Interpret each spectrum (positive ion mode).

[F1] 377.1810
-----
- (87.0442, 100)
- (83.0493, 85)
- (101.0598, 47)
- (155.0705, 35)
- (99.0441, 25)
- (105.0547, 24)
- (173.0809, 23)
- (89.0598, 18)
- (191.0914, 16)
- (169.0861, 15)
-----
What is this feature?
Likely formula C17H28O9 ([M+H]+, ion C17H29O9+). Likely class: Carboxylic acids and derivatives. Elutes at 7.0 min.

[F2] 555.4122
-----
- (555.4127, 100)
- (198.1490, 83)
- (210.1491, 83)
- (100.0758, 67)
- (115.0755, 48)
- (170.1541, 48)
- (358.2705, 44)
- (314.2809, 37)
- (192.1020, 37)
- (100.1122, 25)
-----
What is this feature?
Likely formula C29H54N4O6 ([M+H]+, ion C29H55N4O6+). Elutes at 7.1 min.

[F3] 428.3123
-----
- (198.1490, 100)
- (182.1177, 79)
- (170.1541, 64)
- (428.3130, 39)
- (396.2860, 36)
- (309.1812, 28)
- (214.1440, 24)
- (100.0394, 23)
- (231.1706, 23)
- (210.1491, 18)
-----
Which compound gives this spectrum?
Likely formula C22H41N3O5 ([M+H]+, ion C22H42N3O5+). Elutes at 6.8 min.

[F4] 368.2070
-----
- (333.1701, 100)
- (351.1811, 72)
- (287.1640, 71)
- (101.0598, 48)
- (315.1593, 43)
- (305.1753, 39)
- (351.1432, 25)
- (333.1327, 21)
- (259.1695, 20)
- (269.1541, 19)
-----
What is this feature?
Likely formula C19H26O6 ([M+NH4]+, ion C19H30NO6+). Elutes at 7.1 min.

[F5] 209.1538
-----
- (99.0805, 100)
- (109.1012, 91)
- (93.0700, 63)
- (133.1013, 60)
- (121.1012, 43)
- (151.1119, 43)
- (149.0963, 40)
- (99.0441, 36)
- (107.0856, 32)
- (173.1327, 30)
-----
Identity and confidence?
Likely formula C13H20O2 ([M+H]+, ion C13H21O2+). Elutes at 6.8 min.

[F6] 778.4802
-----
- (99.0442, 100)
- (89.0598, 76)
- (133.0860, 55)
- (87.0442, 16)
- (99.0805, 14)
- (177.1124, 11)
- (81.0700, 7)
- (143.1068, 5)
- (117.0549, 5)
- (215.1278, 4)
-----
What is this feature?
Likely formula C35H68O17 ([M+NH4]+, ion C35H72NO17+). Elutes at 7.1 min.
Structure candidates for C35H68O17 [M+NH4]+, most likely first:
  C#CCOCCOCCOCCOCCOCCOCCOCCOCCOCCOCCOCCOCCOCCOCCOCCOCCO: 16%
  other: 84%

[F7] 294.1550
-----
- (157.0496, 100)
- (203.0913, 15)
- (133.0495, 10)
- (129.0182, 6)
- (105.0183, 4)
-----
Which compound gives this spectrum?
Triethyl citrate, C12H20O7, [M+NH4]+, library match (level 2). SMILES CCOC(=O)CC(O)(CC(=O)OCC)C(=O)OCC. Elutes at 6.9 min.

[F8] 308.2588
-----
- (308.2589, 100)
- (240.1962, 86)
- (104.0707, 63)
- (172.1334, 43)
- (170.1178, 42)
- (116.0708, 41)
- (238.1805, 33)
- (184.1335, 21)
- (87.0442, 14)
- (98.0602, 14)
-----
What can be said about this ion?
The ion is C19H34NO2+. Elutes at 6.8 min.

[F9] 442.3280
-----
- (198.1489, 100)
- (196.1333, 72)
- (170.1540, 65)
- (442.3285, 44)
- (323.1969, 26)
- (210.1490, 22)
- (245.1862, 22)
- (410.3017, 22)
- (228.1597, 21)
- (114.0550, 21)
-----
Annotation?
Likely formula C23H43N3O5 ([M+H]+, ion C23H44N3O5+). Elutes at 7.0 min.

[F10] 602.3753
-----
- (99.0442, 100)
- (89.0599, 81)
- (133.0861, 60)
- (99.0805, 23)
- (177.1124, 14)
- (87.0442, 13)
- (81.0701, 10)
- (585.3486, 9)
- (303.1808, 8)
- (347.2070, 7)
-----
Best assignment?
Likely formula C27H52O13 ([M+NH4]+, ion C27H56NO13+). Elutes at 6.8 min.

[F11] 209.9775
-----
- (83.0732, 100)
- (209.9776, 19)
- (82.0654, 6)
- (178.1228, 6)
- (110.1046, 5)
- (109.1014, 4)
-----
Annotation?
Unknown. Elutes at 6.8 min.

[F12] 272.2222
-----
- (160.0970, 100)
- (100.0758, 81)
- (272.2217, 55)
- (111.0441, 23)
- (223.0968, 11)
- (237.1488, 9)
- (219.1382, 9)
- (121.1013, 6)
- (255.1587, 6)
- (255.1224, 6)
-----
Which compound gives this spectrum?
Likely formula C15H29NO3 ([M+H]+, ion C15H30NO3+). Elutes at 7.1 min.

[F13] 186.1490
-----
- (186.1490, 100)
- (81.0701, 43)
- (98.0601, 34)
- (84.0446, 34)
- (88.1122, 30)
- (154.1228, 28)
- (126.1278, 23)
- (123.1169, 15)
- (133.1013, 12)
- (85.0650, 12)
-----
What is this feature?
The ion is C10H20NO2+. Elutes at 6.8 min.

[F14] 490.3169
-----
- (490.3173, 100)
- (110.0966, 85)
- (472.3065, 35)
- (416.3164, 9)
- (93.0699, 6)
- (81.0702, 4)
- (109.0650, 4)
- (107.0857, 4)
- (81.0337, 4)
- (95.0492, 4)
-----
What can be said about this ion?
The ion is C28H44NO6+. Elutes at 6.9 min.

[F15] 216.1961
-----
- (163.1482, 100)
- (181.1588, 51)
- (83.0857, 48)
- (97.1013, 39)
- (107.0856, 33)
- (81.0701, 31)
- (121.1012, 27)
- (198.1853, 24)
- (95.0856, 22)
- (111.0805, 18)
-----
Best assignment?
The ion is C12H26NO2+. Elutes at 6.8 min.

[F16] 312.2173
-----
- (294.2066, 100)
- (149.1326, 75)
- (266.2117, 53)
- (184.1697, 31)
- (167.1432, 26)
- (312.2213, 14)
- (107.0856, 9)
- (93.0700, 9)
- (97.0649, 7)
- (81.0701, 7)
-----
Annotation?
The ion is C17H30NO4+. Elutes at 7.0 min.

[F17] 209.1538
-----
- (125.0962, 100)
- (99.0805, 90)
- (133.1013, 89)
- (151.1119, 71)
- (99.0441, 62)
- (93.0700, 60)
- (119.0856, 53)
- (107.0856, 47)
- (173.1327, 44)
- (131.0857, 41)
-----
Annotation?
The ion is C13H21O2+. Elutes at 7.1 min.

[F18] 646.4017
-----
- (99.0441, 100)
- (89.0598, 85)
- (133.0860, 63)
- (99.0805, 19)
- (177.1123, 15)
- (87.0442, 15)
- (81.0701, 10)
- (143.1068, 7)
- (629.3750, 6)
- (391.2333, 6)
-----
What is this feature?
Likely formula C29H56O14 ([M+NH4]+, ion C29H60NO14+). Likely class: Carboxylic acids and derivatives. Elutes at 6.9 min.
Structure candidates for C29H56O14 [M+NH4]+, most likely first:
  C#CCOCCOCCOCCOCCOCCOCCOCCOCCOCCOCCOCCOCCOCCO: 21%
  other: 79%

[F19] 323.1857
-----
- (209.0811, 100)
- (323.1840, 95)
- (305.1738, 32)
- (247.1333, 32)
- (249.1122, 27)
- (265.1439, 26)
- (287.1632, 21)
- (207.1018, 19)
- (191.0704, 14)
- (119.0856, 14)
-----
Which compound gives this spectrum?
The ion is C18H27O5+. Elutes at 7.1 min.

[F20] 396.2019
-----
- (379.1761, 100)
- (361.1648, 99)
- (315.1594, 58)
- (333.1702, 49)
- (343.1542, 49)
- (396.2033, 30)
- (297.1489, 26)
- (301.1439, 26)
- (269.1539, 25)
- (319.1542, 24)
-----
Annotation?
The ion is C20H30NO7+. Elutes at 6.7 min.

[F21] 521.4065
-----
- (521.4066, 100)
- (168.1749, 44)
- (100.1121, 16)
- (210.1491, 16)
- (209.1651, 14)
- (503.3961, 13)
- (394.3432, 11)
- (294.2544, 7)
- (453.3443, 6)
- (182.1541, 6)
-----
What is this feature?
Likely formula C29H52N4O4 ([M+H]+, ion C29H53N4O4+). Elutes at 7.1 min.

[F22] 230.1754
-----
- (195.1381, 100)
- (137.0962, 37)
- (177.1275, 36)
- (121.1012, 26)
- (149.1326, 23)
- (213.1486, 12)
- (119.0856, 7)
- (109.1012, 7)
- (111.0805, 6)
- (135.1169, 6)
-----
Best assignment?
The ion is C12H24NO3+. Likely class: Lactones. Elutes at 6.9 min.

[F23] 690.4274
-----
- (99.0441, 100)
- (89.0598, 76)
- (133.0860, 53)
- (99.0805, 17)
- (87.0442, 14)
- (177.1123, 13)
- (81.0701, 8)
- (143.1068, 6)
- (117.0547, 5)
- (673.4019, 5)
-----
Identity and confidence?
Likely formula C31H60O15 ([M+NH4]+, ion C31H64NO15+). Elutes at 6.9 min.
Structure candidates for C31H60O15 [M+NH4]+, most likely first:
  C#CCOCCOCCOCCOCCOCCOCCOCCOCCOCCOCCOCCOCCOCCOCCO: 19%
  C=CC(=O)OCCOCCOCCOCCOCCOCCOCCOCCOCCOCCOCCOCCOCCOCC: 6%
  other: 75%

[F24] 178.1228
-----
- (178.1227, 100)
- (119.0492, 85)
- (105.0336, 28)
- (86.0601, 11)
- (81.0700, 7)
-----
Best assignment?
Likely formula C11H15NO ([M+H]+, ion C11H16NO+). Elutes at 7.0 min.

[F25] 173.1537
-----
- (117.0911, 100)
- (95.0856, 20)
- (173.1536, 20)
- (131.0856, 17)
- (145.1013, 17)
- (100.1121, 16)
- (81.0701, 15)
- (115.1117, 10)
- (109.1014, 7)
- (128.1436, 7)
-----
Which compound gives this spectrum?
Likely formula C10H20O2 ([M+H]+, ion C10H21O2+). Elutes at 7.0 min.

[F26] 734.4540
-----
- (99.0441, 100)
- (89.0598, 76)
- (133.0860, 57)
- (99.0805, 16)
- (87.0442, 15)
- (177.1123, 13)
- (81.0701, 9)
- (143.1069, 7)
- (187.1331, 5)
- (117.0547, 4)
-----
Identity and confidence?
Likely formula C33H64O16 ([M+NH4]+, ion C33H68NO16+). Elutes at 7.0 min.

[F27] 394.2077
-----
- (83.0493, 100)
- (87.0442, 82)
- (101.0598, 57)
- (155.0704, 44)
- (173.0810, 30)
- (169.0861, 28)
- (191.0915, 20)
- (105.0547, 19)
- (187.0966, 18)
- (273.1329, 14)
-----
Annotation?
Likely formula C17H28O9 ([M+NH4]+, ion C17H32NO9+). Likely class: Carboxylic acids and derivatives. Elutes at 7.0 min.
Structure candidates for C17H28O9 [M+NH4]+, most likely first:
  CCC(O)CC(=O)OC(C)CC(=O)OC(C)CC(=O)OC(C)CC(=O)O (in silico): 9%
  COC(=O)CC(C)OC(=O)CC(C)OC(=O)CC(C)OC(=O)CC(C)O (in silico): 3%
  other: 88%

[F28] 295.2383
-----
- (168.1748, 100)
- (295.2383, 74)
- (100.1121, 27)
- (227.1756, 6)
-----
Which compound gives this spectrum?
The ion is C17H31N2O2+. Elutes at 6.8 min.

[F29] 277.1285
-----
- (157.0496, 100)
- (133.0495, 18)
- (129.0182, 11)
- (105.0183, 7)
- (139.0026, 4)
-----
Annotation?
Level 2: Triethyl citrate | C12H20O7 | [M+H]+ | CCOC(=O)CC(O)(CC(=O)OCC)C(=O)OCC. Elutes at 7.0 min.

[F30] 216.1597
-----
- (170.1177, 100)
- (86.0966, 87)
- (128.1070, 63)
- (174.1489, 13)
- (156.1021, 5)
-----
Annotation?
Best structure, with high confidence: Ethyl 3-(N-butylacetamido)propionate, CCCCN(CCC(=O)OCC)C(C)=O (C11H21NO3, [M+H]+). Likely class: Carboxylic acids and derivatives. Elutes at 7.1 min.
Structure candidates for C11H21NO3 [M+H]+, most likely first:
  Ethyl 3-(N-butylacetamido)propionate, CCCCN(CCC(=O)OCC)C(C)=O: 96%
  other: 4%

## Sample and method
Source given for the study: environmental samples
Instrument: Q Exactive
Study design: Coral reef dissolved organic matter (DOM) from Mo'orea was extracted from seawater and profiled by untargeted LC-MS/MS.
Method: Q Exactive LC-MS/MS, PPL extract
Setting: coral reef, Mo'orea
Material: seawater DOM (PPL extract)
Study: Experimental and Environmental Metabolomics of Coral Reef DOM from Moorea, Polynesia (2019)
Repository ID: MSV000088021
